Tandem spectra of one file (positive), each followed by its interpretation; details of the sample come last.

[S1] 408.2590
69.071 <68> = C5H9+, 91.055 <66> = C7H7+, 95.050 <41> = C6H7O+, 95.086 <62> = C7H11+, 107.086 <70> = C8H11+, 109.101 <92> = C8H13+, 119.049 <68> = C8H7O+, 119.085 <63> = C9H11+, 121.101 <80> = C9H13+, 133.101 <67> = C10H13+, 135.117 <45> = C10H15+, 149.132 <47> = C11H17+, 175.148 <75> = C13H19+, 193.159 <100> = C13H21O+
Best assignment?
Ion C19H38NO8+, likely [M+NH4]+ of C19H34O8; structure open. Energy setting: 27.5.

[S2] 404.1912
81.070 <38> = C6H9+, 85.029 <20> = C4H5O2+, 91.055 <20> = C7H7+, 93.070 <42> = C7H9+, 97.029 <21> = C5H5O2+, 99.044 <32> = C5H7O2+, 105.070 <71> = C8H9+, 107.086 <23> = C8H11+, 133.101 <100> = C10H13+, 161.096 <86> = C11H13O+, 163.111 <29> = C11H15O+, 179.106 <31> = C11H15O2+, 189.091 <24> = C12H13O2+, 225.112 <65> = C12H17O4+
Annotation?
Ion C18H30NO9+, likely [M+NH4]+ of C18H26O9; structure open. Energy setting: 27.5.

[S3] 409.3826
69.071 <28> = C5H9+, 81.070 <64> = C6H9+, 93.070 <37> = C7H9+, 95.086 <100> = C7H11+, 105.070 <24> = C8H9+, 107.086 <49> = C8H11+, 109.101 <42> = C8H13+, 121.101 <50> = C9H13+, 123.117 <25> = C9H15+, 135.117 <36> = C10H15+, 137.133 <25> = C10H17+, 149.133 <29> = C11H17+, 177.164 <29> = C13H21+, 409.387 <39> = C30H49+ (precursor)
Annotation?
Ion formula C30H49+; adduct and structure open. Energy setting: 27.5.

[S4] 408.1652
81.070 <17> = C6H9+, 91.055 <26> = C7H7+, 95.086 <15> = C7H11+, 105.070 <18> = C8H9+, 119.049 <26> = C8H7O+, 133.101 <27> = C10H13+, 137.060 <50> = C8H9O2+, 147.044 <35> = C9H7O2+, 162.067 <21> = C10H10O2+•, 173.060 <21> = C11H9O2+, 175.148 <30> = C13H19+, 201.054 <100> = C12H9O3+, 325.106 <33> = C19H17O5+ (CH9NO3 lost), 355.117 <30> = C20H19O6+ (2 H2O + NH3 lost)
Identity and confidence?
Ion formula C20H26NO8+; adduct and structure open. Energy setting: 27.5.

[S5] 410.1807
91.055 <8> = C7H7+, 119.049 <9> = C8H7O+, 121.065 <7> = C8H9O+, 137.060 <100> = C8H9O2+, 147.044 <14> = C9H7O2+, 149.060 <18> = C9H9O2+, 161.060 <52> = C10H9O2+, 162.067 <12> = C10H10O2+•, 195.065 <7> = C10H11O4+, 203.070 <20> = C12H11O3+, 253.086 <10>, 285.112 <26> = C17H17O4+, 327.122 <24> = C19H19O5+ (CH9NO3 lost), 345.132 <9>
Which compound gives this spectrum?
Ion C20H28NO8+, likely [M+NH4]+ of C20H24O8; structure open. Energy setting: 27.5.

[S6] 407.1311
67.055 <4>, 81.070 <9> = C6H9+, 85.029 <4>, 85.065 <20> = C5H9O+, 93.070 <7> = C7H9+, 95.086 <7> = C7H11+, 107.086 <10> = C8H11+, 121.101 <7> = C9H13+, 123.117 <9> = C9H15+, 149.133 <8> = C11H17+, 171.005 <5>, 209.153 <5> = C13H21O2+, 245.078 <100> = C12H14NaO4+, 407.131 <66> = C18H24NaO9+ (precursor)
Annotation?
Ion C18H24NaO9+, likely [M+Na]+ of C18H24O9; structure open. Energy setting: 27.5.
Candidates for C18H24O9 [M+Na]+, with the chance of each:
  CCCCOC(=O)c1ccccc1C(=O)OC1OC(CO)C(O)C(O)C1O (in silico), p=0.09
  CCCCC1(O)OC(=O)c2cccc(OC3OC(CO)C(O)C(O)C3O)c21, p=0.03
  not listed, p=0.88

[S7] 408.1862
57.034 <5> = C3H5O+, 69.034 <3>, 85.029 <10> = C4H5O2+, 97.029 <3>, 110.036 <2>, 122.036 <7>, 125.060 <6> = C7H9O2+, 127.039 <3>, 137.023 <4>, 137.060 <100> = C8H9O2+, 140.047 <7>, 211.096 <10> = C11H15O4+, 229.106 <6>, 373.149 <2>
Identity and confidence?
Ion C17H30NO10+, likely [M+NH4]+ of C17H26O10; structure open. Energy setting: 27.5.
Candidates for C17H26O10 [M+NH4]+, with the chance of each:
  COc1cc(CO)ccc1OC(CO)COC1OC(CO)C(O)C(O)C1O (in silico), p=0.09
  OCCc1ccc(OC(CO)CO)c(OC2OC(CO)C(O)C(O)C2O)c1, p=0.05
  not listed, p=0.86

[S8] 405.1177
69.034 <9> = C4H5O+, 81.034 <8> = C5H5O+, 85.029 <3>, 91.055 <17> = C7H7+, 97.029 <14> = C5H5O2+, 109.029 <2>, 119.049 <45> = C8H7O+, 127.039 <2>, 135.044 <2>, 147.044 <100> = C9H7O2+, 163.039 <3>, 180.021 <3>, 309.096 <3>, 405.118 <4> = C20H21O9+ (precursor)
Best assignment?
Ion formula C20H21O9+; adduct and structure open. Class: Cinnamic acids and derivatives. Energy setting: 27.5.

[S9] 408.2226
55.019 <9> = C3H3O+, 69.034 <41> = C4H5O+, 73.029 <9> = C3H5O2+, 81.034 <29> = C5H5O+, 85.029 <100> = C4H5O2+, 87.008 <48> = C3H3O3+, 97.029 <31> = C5H5O2+, 99.044 <16> = C5H7O2+, 105.018 <32> = C3H5O4+, 109.029 <28> = C6H5O2+, 127.039 <51> = C6H7O3+, 145.049 <19> = C6H9O4+, 159.029 <13> = C6H7O5+, 231.050 <12>
Identity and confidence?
Ion C18H34NO9+, likely [M+NH4]+ of C18H30O9; structure open. Energy setting: 27.5.

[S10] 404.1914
67.055 <19> = C5H7+, 91.055 <25> = C7H7+, 105.034 <31> = C7H5O+, 105.070 <20> = C8H9+, 107.049 <100> = C7H7O+, 117.070 <24> = C9H9+, 119.086 <19> = C9H11+, 133.101 <24> = C10H13+, 143.085 <18> = C11H11+, 145.065 <21> = C10H9O+, 161.096 <76> = C11H13O+, 171.080 <20> = C12H11O+, 189.091 <43> = C12H13O2+, 225.112 <20> = C12H17O4+
Identity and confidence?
Ion C18H30NO9+, likely [M+NH4]+ of C18H26O9; structure open. Energy setting: 27.5.

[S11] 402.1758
57.071 <5> = C4H9+, 121.028 <2>, 149.023 <100> = C8H5O3+, 167.034 <4> = C8H7O4+, 223.096 <8> = C12H15O4+
Identity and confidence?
Ion C18H28NO9+, likely [M+NH4]+ of C18H24O9; structure open. Class: Organooxygen compounds. Energy setting: 27.5.
Candidates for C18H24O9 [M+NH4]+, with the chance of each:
  CCCCOC(=O)c1ccccc1C(=O)OC1OC(CO)C(O)C(O)C1O (in silico), p=0.20
  CCCCC1(O)OC(=O)c2cccc(OC3OC(CO)C(O)C(O)C3O)c21, p=0.05
  not listed, p=0.75

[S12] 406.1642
58.996 <16> = C2H3S+, 76.022 <34> = C2H6NS+, 81.070 <31> = C6H9+, 84.045 <51> = C4H6NO+, 86.990 <13> = C3H3OS+, 98.097 <18> = C6H12N+, 116.017 <50> = C4H6NOS+, 130.050 <12> = C5H8NO3+, 156.084 <28> = C8H14NS+, 156.102 <17> = C8H14NO2+, 157.068 <15> = C8H13OS+, 162.022 <29> = C5H8NO3S+, 209.117 <12> = C12H17O3+, 259.111 <100> = C11H19N2O3S+
Best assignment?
Ion C16H28N3O7S+, likely [M+H]+ of C16H27N3O7S; structure open. Class: Carboxylic acids and derivatives. Energy setting: 27.5.
Candidates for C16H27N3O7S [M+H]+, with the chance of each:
  CCCC(CC=O)SCC(NC(=O)CCC(N)C(=O)O)C(=O)NCC(=O)O, p=0.30
  not listed, p=0.70

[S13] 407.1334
69.034 <44> = C4H5O+, 81.034 <5> = C5H5O+, 83.050 <3>, 85.029 <2>, 91.055 <10> = C7H7+, 97.029 <8> = C5H5O2+, 99.044 <6> = C5H7O2+, 119.049 <28> = C8H7O+, 147.044 <100> = C9H7O2+, 165.055 <2>, 309.096 <3>, 407.130 <4> = C20H23O9+ (precursor)
Annotation?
Ion formula C20H23O9+; adduct and structure open. Energy setting: 27.5.

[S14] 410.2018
67.055 <27> = C5H7+, 69.034 <12> = C4H5O+, 69.071 <10> = C5H9+, 85.029 <22> = C4H5O2+, 85.065 <13> = C5H9O+, 87.008 <11> = C3H3O3+, 97.029 <10> = C5H5O2+, 105.018 <11> = C3H5O4+, 109.101 <100> = C8H13+, 127.039 <13> = C6H7O3+, 127.112 <36> = C8H15O+, 137.060 <21> = C8H9O2+, 153.091 <12> = C9H13O2+, 213.112 <17> = C11H17O4+
Best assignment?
Ion C17H32NO10+, likely [M+NH4]+ of C17H28O10; structure open. Class: Fatty Acyls. Energy setting: 27.5.

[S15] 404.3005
55.055 <34> = C4H7+, 57.034 <37> = C3H5O+, 67.055 <79> = C5H7+, 69.071 <34> = C5H9+, 79.055 <55> = C6H7+, 81.070 <100> = C6H9+, 83.050 <27> = C5H7O+, 91.055 <39> = C7H7+, 93.070 <81> = C7H9+, 95.086 <40> = C7H11+, 107.086 <36> = C8H11+, 149.132 <27> = C11H17+, 269.174 <75>, 351.252 <34>
What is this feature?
Ion C21H42NO6+, likely [M+NH4]+ of C21H38O6; structure open. Energy setting: 27.5.

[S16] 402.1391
53.039 <14> = C4H5+, 55.019 <14> = C3H3O+, 69.034 <38> = C4H5O+, 73.029 <17> = C3H5O2+, 81.034 <47> = C5H5O+, 85.029 <100> = C4H5O2+, 87.008 <61> = C3H3O3+, 97.029 <71> = C5H5O2+, 99.044 <20> = C5H7O2+, 105.019 <44> = C3H5O4+, 109.029 <37> = C6H5O2+, 127.039 <61> = C6H7O3+, 145.049 <25> = C6H9O4+, 159.029 <23> = C6H7O5+
Identity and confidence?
Ion C17H24NO10+, likely [M+NH4]+ of C17H20O10; structure open. Class: Organooxygen compounds. Energy setting: 27.5.

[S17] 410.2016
67.055 <100> = C5H7+, 69.034 <40> = C4H5O+, 81.034 <19> = C5H5O+, 81.070 <17> = C6H9+, 85.029 <86> = C4H5O2+, 85.065 <19> = C5H9O+, 87.008 <44> = C3H3O3+, 97.029 <36> = C5H5O2+, 105.019 <45> = C3H5O4+, 109.101 <63> = C8H13+, 127.039 <39> = C6H7O3+, 127.112 <17> = C8H15O+, 145.049 <17> = C6H9O4+, 163.039 <22> = C9H7O3+
Annotation?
Ion C17H32NO10+, likely [M+NH4]+ of C17H28O10; structure open. Class: Fatty Acyls. Energy setting: 27.5.

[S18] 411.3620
69.071 <29> = C5H9+, 81.070 <41> = C6H9+, 95.086 <55> = C7H11+, 107.086 <25> = C8H11+, 109.101 <83> = C8H13+, 119.086 <27> = C9H11+, 121.101 <30> = C9H13+, 123.117 <24> = C9H15+, 135.117 <24> = C10H15+, 137.096 <49> = C9H13O+, 145.102 <24> = C11H13+, 159.117 <14> = C12H15+, 187.148 <49> = C14H19+, 411.361 <100> = C29H47O+ (precursor)
Identity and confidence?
Ion formula C29H47O+; adduct and structure open. Energy setting: 27.5.

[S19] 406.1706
53.039 <15> = C4H5+, 69.034 <46> = C4H5O+, 81.034 <46> = C5H5O+, 85.029 <100> = C4H5O2+, 87.008 <63> = C3H3O3+, 95.086 <31> = C7H11+, 97.029 <72> = C5H5O2+, 99.044 <14> = C5H7O2+, 105.019 <41> = C3H5O4+, 109.029 <40> = C6H5O2+, 123.080 <14> = C8H11O+, 127.039 <57> = C6H7O3+, 145.050 <26> = C6H9O4+, 159.029 <17> = C6H7O5+
Identity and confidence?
Ion C17H28NO10+, likely [M+NH4]+ of C17H24O10; structure open. Energy setting: 27.5.

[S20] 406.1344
53.039 <16> = C4H5+, 55.019 <18> = C3H3O+, 69.034 <34> = C4H5O+, 81.034 <32> = C5H5O+, 85.029 <66> = C4H5O2+, 97.029 <54> = C5H5O2+, 99.044 <29> = C5H7O2+, 109.029 <93> = C6H5O2+, 113.024 <18> = C5H5O3+, 115.039 <52> = C5H7O3+, 123.044 <64> = C7H7O2+, 127.039 <100> = C6H7O3+, 131.034 <43> = C5H7O4+, 257.065 <48> = C11H13O7+
Which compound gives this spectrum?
Ion C16H24NO11+, likely [M+NH4]+ of C16H20O11; structure open. Energy setting: 27.5.

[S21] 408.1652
81.070 <42> = C6H9+, 85.029 <49> = C4H5O2+, 95.086 <35> = C7H11+, 109.101 <71> = C8H13+, 119.086 <36> = C9H11+, 133.101 <45> = C10H13+, 137.059 <62> = C8H9O2+, 147.044 <37> = C9H7O2+, 175.148 <39> = C13H19+, 193.159 <60> = C13H21O+, 225.091 <45> = C15H13O2+, 253.085 <67>, 343.117 <87> = C19H19O6+ (CH7NO2 lost), 355.117 <100> = C20H19O6+ (2 H2O + NH3 lost)
Identity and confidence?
Ion C20H26NO8+, likely [M+NH4]+ of C20H22O8; structure open. Energy setting: 27.5.
Candidates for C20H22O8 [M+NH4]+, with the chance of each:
  Piceid, OCC1OC(Oc2cc(O)cc(C=Cc3ccc(O)cc3)c2)C(O)C(O)C1O, p=0.17
  COc1cc(C2Oc3c(OC)cc(C(=O)C(O)CO)cc3C2CO)ccc1O, p=0.07
  not listed, p=0.76

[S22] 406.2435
69.034 <27> = C4H5O+, 85.029 <21> = C4H5O2+, 105.070 <26> = C8H9+, 107.086 <22> = C8H11+, 119.086 <26> = C9H11+, 121.101 <29> = C9H13+, 131.085 <27> = C10H11+, 133.101 <100> = C10H13+, 147.044 <46> = C9H7O2+, 151.112 <40> = C10H15O+, 161.132 <35> = C12H17+, 173.132 <48> = C13H17+, 191.143 <42> = C13H19O+, 209.154 <37> = C13H21O2+
Best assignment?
Ion C19H36NO8+, likely [M+NH4]+ of C19H32O8; structure open. Class: Prenol lipids. Energy setting: 27.5.

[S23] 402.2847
55.055 <41> = C4H7+, 57.034 <35> = C3H5O+, 67.055 <83> = C5H7+, 69.071 <58> = C5H9+, 79.055 <72> = C6H7+, 81.070 <100> = C6H9+, 91.055 <52> = C7H7+, 93.070 <64> = C7H9+, 95.086 <39> = C7H11+, 97.065 <30> = C6H9O+, 105.070 <52> = C8H9+, 107.086 <37> = C8H11+, 135.117 <27> = C10H15+, 269.174 <47>
What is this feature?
Ion C21H40NO6+, likely [M+NH4]+ of C21H36O6; structure open. Energy setting: 27.5.

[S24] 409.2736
79.055 <34> = C6H7+, 81.070 <42> = C6H9+, 91.055 <48> = C7H7+, 93.070 <61> = C7H9+, 95.049 <50> = C6H7O+, 95.086 <30> = C7H11+, 105.070 <100> = C8H9+, 107.086 <30> = C8H11+, 119.086 <63> = C9H11+, 131.085 <25> = C10H11+, 145.101 <39> = C11H13+, 147.117 <25> = C11H15+, 165.091 <27> = C10H13O2+, 221.153 <44> = C14H21O2+
Annotation?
Ion formula C27H37O3+; adduct and structure open. Energy setting: 27.5.

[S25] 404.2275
81.070 <12> = C6H9+, 85.029 <28> = C4H5O2+, 105.070 <13> = C8H9+, 107.086 <14> = C8H11+, 109.065 <21> = C7H9O+, 119.085 <11> = C9H11+, 121.101 <21> = C9H13+, 123.117 <19> = C9H15+, 133.101 <10> = C10H13+, 137.096 <47> = C9H13O+, 147.117 <18> = C11H15+, 165.127 <100> = C11H17O+, 189.127 <13> = C13H17O+, 207.138 <32> = C13H19O2+
What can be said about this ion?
Ion C19H34NO8+, likely [M+NH4]+ of C19H30O8; structure open. Energy setting: 27.5.
Candidates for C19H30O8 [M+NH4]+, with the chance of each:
  CC(=O)CCC1=C(C)C(=O)C(OC2OC(CO)C(O)C(O)C2O)CC1(C)C, p=0.07
  CC(=O)C=CC12OC1(C)CC(OC1OC(CO)C(O)C(O)C1O)CC2(C)C, p=0.03
  not listed, p=0.90

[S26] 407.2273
55.055 <47> = C4H7+, 83.050 <41> = C5H7O+, 85.029 <28> = C4H5O2+, 95.049 <98> = C6H7O+, 101.060 <36> = C5H9O2+, 107.086 <47> = C8H11+, 109.101 <50> = C8H13+, 119.086 <72> = C9H11+, 121.101 <27> = C9H13+, 137.096 <49> = C9H13O+, 161.132 <49> = C12H17+, 209.153 <70> = C13H21O2+, 227.164 <100> = C13H23O3+, 245.174 <25> = C13H25O4+
Which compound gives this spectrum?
Ion C19H35O9+, likely [M+H]+ of C19H34O9; structure open. Energy setting: 27.5.

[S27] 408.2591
81.070 <16> = C6H9+, 85.029 <18> = C4H5O2+, 93.070 <21> = C7H9+, 95.086 <26> = C7H11+, 99.081 <28> = C6H11O+, 107.086 <28> = C8H11+, 109.102 <44> = C8H13+, 119.086 <42> = C9H11+, 133.101 <100> = C10H13+, 135.117 <54> = C10H15+, 137.096 <16> = C9H13O+, 175.148 <73> = C13H19+, 193.159 <47> = C13H21O+, 211.169 <17> = C13H23O2+
Which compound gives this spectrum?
Ion C19H38NO8+, likely [M+NH4]+ of C19H34O8; structure open. Energy setting: 27.5.

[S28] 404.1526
84.045 <10> = C4H6NO+, 112.037 <6> = C3H7NNaO2+, 135.044 <10> = C8H7O2+, 145.028 <2>, 153.052 <7> = C6H10NaO3+, 163.039 <17> = C9H7O3+, 224.089 <6> = C9H15NNaO4+, 242.100 <100> = C9H17NNaO5+, 404.152 <72> = C15H27NNaO10+ (precursor)
Best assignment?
Ion C15H27NNaO10+, likely [M+Na]+ of C15H27NO10; structure open. Class: Fatty Acyls. Energy setting: 27.5.
Candidates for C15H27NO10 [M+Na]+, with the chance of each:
  CC(C)(COC1OC(CO)C(O)C(O)C1O)C(O)C(=O)NCCC(=O)O, p=0.13
  CC(C)(CO)C(O)C(=O)NCCC(=O)OC1OC(CO)C(O)C(O)C1O (in silico), p=0.04
  not listed, p=0.83

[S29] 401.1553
85.029 <2>, 120.081 <6> = C8H10N+, 130.065 <83> = C9H8N+, 132.044 <12> = C8H6NO+, 142.005 <4>, 148.075 <34> = C9H10NO+, 158.060 <31> = C10H8NO+, 176.070 <100> = C10H10NO2+, 204.066 <4>, 222.076 <53> = C11H12NO4+, 239.069 <2>
What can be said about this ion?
Ion C17H25N2O9+, likely [M+NH4]+ of C17H21NO9; structure open. Energy setting: 27.5.

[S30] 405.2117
81.034 <28> = C5H5O+, 85.029 <51> = C4H5O2+, 95.049 <31> = C6H7O+, 97.029 <38> = C5H5O2+, 99.044 <49> = C5H7O2+, 105.070 <30> = C8H9+, 107.086 <66> = C8H11+, 119.086 <74> = C9H11+, 131.085 <31> = C10H11+, 147.117 <33> = C11H15+, 149.096 <36> = C10H13O+, 159.117 <35> = C12H15+, 167.106 <35> = C10H15O2+, 225.148 <100> = C13H21O3+
Best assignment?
Ion C19H33O9+, likely [M+H]+ of C19H32O9; structure open. Energy setting: 27.5.

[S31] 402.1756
85.029 <2>, 91.055 <9> = C7H7+, 117.070 <8> = C9H9+, 119.086 <100> = C9H11+, 127.039 <2>
Annotation?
Ion C18H28NO9+, likely [M+NH4]+ of C18H24O9; structure open. Energy setting: 27.5.

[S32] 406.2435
85.029 <20> = C4H5O2+, 93.070 <14> = C7H9+, 97.065 <100> = C6H9O+, 105.070 <13> = C8H9+, 107.086 <32> = C8H11+, 109.065 <12> = C7H9O+, 109.101 <13> = C8H13+, 121.101 <50> = C9H13+, 133.101 <19> = C10H13+, 149.132 <25> = C11H17+, 173.132 <16> = C13H17+, 191.143 <25> = C13H19O+, 209.153 <19> = C13H21O2+, 227.164 <46> = C13H23O3+
Annotation?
Ion C19H36NO8+, likely [M+NH4]+ of C19H32O8; structure open. Energy setting: 27.5.

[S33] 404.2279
55.055 <7> = C4H7+, 69.070 <7> = C5H9+, 91.055 <10> = C7H7+, 93.070 <6> = C7H9+, 99.044 <10> = C5H7O2+, 105.070 <38> = C8H9+, 107.086 <11> = C8H11+, 109.065 <6> = C7H9O+, 119.086 <95> = C9H11+, 133.101 <25> = C10H13+, 147.117 <100> = C11H15+, 161.132 <28> = C12H17+, 189.127 <7> = C13H17O+, 207.138 <46> = C13H19O2+
Annotation?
Ion C19H34NO8+, likely [M+NH4]+ of C19H30O8; structure open. Energy setting: 27.5.

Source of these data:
Source given for the study: Alsophila spinulosa
Instrument: Q Exactive
Title: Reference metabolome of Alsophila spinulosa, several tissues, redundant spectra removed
